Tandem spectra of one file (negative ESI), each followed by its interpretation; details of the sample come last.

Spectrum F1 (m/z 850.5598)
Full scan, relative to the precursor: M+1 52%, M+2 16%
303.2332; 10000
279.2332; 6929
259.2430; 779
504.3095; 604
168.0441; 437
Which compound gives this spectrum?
Fragment formulas: 504.3095 C25H47NO7P-, 303.2332 C20H31O2-, 279.2332 C18H31O2-, 259.2430 C19H31-, 168.0441 C4H11NO4P-. [M+HCOO]- of PC 18:2_20:4, C46H80NO8P (rule-based lipid annotation). Retention 7.7 min. Energy setting: 27.5.

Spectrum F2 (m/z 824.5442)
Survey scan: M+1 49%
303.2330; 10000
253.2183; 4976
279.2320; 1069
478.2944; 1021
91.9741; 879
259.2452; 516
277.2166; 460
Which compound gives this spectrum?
Peaks explained: 303.2330 C20H31O2-, 279.2320 C18H31O2-, 253.2183 C16H29O2-. Level 3: PC 16:1_20:4 | C44H78NO8P | [M+HCOO]-. Retention 7.7 min. Energy setting: 27.5.

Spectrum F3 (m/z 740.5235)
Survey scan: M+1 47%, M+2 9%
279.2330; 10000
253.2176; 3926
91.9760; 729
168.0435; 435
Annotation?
Fragments: 279.2330 C18H31O2-, 253.2176 C16H29O2-, 168.0435 C4H11NO4P-. C41H75NO8P-; most likely C41H76NO8P as [M-H]-. No structure assigned. Likely class: Glycerophospholipids. (p = 1.00). Retention 7.7 min. Energy setting: 27.5.

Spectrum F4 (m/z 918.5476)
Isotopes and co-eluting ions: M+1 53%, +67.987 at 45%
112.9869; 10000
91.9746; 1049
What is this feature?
Ion formula C48H82NNaO12P-; adduct and structure open. This ion alone may not settle the call. (p = 0.98). Retention 7.8 min. Energy setting: 27.5.

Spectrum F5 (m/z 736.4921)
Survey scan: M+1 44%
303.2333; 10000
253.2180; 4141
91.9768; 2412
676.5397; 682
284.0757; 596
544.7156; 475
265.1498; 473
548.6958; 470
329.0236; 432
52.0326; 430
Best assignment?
Fragment formulas: 303.2333 C20H31O2-, 253.2180 C16H29O2-. C41H71NO8P-; most likely C41H72NO8P as [M-H]-. No structure assigned. Likely class: Glycerophospholipids. (p = 0.95). Retention 7.8 min. Energy setting: 27.5.

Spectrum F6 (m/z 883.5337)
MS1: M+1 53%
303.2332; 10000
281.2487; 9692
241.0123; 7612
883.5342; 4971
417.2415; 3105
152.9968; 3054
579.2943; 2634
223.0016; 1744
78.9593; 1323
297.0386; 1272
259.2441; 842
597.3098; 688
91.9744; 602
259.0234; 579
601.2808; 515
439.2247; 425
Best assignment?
Peaks explained: 303.2332 C20H31O2-, 281.2487 C18H33O2-. Head-group and chain ions give phosphatidylinositol: PI 18:1_20:4, C47H81O13P, [M-H]-. Retention 8.0 min. Energy setting: 27.5.

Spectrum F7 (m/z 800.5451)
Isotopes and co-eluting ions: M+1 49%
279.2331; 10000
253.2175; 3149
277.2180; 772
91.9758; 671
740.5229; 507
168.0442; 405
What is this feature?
Assigned ions: 740.5229 C41H75NO8P-, 279.2331 C18H31O2-, 277.2180 C18H29O2-, 253.2175 C16H29O2-. Level 3: PC 16:1_18:2 | C42H78NO8P | [M+HCOO]-. Retention 8.0 min. Energy setting: 27.5.

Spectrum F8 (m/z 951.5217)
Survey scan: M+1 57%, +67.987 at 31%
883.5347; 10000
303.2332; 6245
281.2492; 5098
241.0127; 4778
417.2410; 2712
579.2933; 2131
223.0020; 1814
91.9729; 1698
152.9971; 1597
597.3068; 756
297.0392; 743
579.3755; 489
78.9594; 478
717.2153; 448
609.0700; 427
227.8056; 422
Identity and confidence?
Lipid PI 38:5 (C47H81O13P, [M-H+HCOONa]-); chains and positions are not fixed. This ion alone may not settle the call. (p = 0.92). Retention 8.0 min. Energy setting: 27.5.

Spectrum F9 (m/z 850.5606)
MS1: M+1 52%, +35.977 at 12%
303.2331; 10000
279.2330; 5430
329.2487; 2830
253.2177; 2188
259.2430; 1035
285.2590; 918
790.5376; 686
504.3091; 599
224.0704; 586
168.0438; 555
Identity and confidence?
Fragments: 329.2487 C22H33O2-, 303.2331 C20H31O2-, 285.2590 C21H33-, 279.2330 C18H31O2-, 259.2430 C19H31-, 253.2177 C16H29O2-. Level 3: PC 38:6 | C46H80NO8P | [M+HCOO]-. Retention 8.1 min. Energy setting: 27.5.

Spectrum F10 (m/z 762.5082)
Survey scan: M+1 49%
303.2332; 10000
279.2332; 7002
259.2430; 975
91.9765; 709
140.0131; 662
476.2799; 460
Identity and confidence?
Fragments: 303.2332 C20H31O2-, 279.2332 C18H31O2-, 259.2430 C19H31-. PE 18:2_20:4, C43H74NO8P, [M-H]-; phosphatidylethanolamine by its class-specific fragments. Retention 8.1 min. Energy setting: 27.5.

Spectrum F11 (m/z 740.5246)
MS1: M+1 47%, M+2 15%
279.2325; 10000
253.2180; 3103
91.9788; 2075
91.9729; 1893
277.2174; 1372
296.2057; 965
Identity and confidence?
Peaks explained: 279.2325 C18H31O2-, 277.2174 C18H29O2-, 253.2180 C16H29O2-. C41H75NO8P-; most likely C41H76NO8P as [M-H]-. No structure assigned. Likely class: Glycerophospholipids. (p = 0.98). Retention 8.1 min. Energy setting: 27.5.
Ranked candidates for C41H76NO8P [M-H]-: 19% CCCCCC=CCC=CCCCCCCCC(=O)OCC(COP(=O)(O)OCCN(C)C)OC(=O)CCCCCCCC=CCCCCCC | 18% CCCCCC=CCC=CCCCCCCCC(=O)OC(COC(=O)CCCCCCCC=CCCCCCC)COP(=O)(O)OCCN(C)C | 63% other

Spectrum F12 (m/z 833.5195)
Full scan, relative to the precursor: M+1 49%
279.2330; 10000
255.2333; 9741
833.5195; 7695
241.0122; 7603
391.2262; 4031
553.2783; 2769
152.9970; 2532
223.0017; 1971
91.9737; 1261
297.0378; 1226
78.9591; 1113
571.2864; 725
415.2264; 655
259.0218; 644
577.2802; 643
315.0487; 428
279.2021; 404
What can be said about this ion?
PI 16:0_18:2, C43H79O13P, [M-H]-; phosphatidylinositol by its class-specific fragments. Retention 8.1 min. Energy setting: 27.5.

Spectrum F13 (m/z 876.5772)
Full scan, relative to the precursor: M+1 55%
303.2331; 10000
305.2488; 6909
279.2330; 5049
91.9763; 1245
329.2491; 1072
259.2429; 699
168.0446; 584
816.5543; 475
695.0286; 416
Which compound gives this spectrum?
Fragments are those of a phosphatidylcholine. Mass fits PC 20:3_20:4, C48H82NO8P, as [M+HCOO]-. Retention 8.2 min. Energy setting: 27.5.

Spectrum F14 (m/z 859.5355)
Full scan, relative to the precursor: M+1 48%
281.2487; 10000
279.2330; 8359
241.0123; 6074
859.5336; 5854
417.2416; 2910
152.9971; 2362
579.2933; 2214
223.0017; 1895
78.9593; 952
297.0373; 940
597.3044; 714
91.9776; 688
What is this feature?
Peaks explained: 281.2487 C18H33O2-, 279.2330 C18H31O2-, 241.0123 C6H10O8P-. Head-group and chain ions give phosphatidylinositol: PI 18:1_18:2, C45H81O13P, [M-H]-. Retention 8.3 min. Energy setting: 27.5.

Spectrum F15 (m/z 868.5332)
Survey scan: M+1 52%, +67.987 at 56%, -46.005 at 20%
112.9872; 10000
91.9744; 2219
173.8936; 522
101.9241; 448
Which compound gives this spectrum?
Ion formula C44H80NNaO12P-; adduct and structure open. This ion alone may not settle the call. (p = 0.97). Retention 8.3 min. Energy setting: 27.5.

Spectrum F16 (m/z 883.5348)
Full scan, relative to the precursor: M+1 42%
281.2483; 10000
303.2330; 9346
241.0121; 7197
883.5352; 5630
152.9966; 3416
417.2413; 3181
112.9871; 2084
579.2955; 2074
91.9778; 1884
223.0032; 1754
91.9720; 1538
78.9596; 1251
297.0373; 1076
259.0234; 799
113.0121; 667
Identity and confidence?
Fragment formulas: 303.2330 C20H31O2-, 281.2483 C18H33O2-. [M-H]- of PI 18:1_20:4, C47H81O13P (rule-based lipid annotation). Retention 8.3 min. Energy setting: 27.5.

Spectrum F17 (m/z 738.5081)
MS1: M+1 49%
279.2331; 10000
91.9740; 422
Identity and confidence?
phosphatidylethanolamine; PE 18:2_18:2; C41H74NO8P; [M-H]-. Retention 8.4 min. Energy setting: 27.5.

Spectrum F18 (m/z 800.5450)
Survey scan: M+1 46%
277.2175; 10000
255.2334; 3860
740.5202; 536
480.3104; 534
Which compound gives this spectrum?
Main product ions: 740.5202 C41H75NO8P-, 480.3104 C23H47NO7P-, 277.2175 C18H29O2-, 255.2334 C16H31O2-. PC 16:0_18:3, C42H78NO8P, [M+HCOO]-; phosphatidylcholine by its class-specific fragments. Retention 8.4 min. Energy setting: 27.5.

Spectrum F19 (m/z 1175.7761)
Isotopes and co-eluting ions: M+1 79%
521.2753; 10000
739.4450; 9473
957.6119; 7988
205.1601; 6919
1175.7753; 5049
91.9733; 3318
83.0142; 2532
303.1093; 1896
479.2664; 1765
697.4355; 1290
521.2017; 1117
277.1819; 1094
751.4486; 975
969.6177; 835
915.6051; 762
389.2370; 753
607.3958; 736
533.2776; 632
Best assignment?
Fragments: 957.6119 C58H85O11-, 697.4355 C41H61O9-, 205.1601 C14H21O-, 83.0142 C4H3O2-. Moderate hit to Antioxidant 1010, CC(C)(C)c1cc(CCC(=O)OCC(COC(=O)CCc2cc(C(C)(C)C)c(O)c(C(C)(C)C)c2)(COC(=O)CCc2cc(C(C)(C)C)c(O)c(C(C)(C)C)c2)COC(=O)CCc2cc(C(C)(C)C)c(O)c(C(C)(C)C)c2)cc(C(C)(C)C)c1O; C73H108O12 as [M-H]-. The formula is firmer than the structure. (Organic acids and derivatives > Carboxylic acids and derivatives). Retention 8.4 min. Energy setting: 27.5.

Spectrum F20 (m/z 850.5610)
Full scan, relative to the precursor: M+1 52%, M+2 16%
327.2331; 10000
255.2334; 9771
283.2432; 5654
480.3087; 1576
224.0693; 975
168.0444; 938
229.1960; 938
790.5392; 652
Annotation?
Peaks explained: 480.3087 C23H47NO7P-, 283.2432 C21H31-, 255.2334 C16H31O2-, 229.1960 C17H25-, 224.0693 C7H15NO5P-, 168.0444 C4H11NO4P-. Fragments are those of a phosphatidylcholine. Mass fits PC 16:0_22:6, C46H80NO8P, as [M+HCOO]-. Chain lengths come from the fragments; sn-positions and double-bond positions are open. Retention 8.5 min. Energy setting: 27.5.

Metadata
Organism or sample type: Mus musculus
Instrument: Thermo Q Exactive Orbitrap
Sample: treatment: vehicle; material: blood plasma; medium: high-fat diet; diet: HFD; sample source: Plasma
Data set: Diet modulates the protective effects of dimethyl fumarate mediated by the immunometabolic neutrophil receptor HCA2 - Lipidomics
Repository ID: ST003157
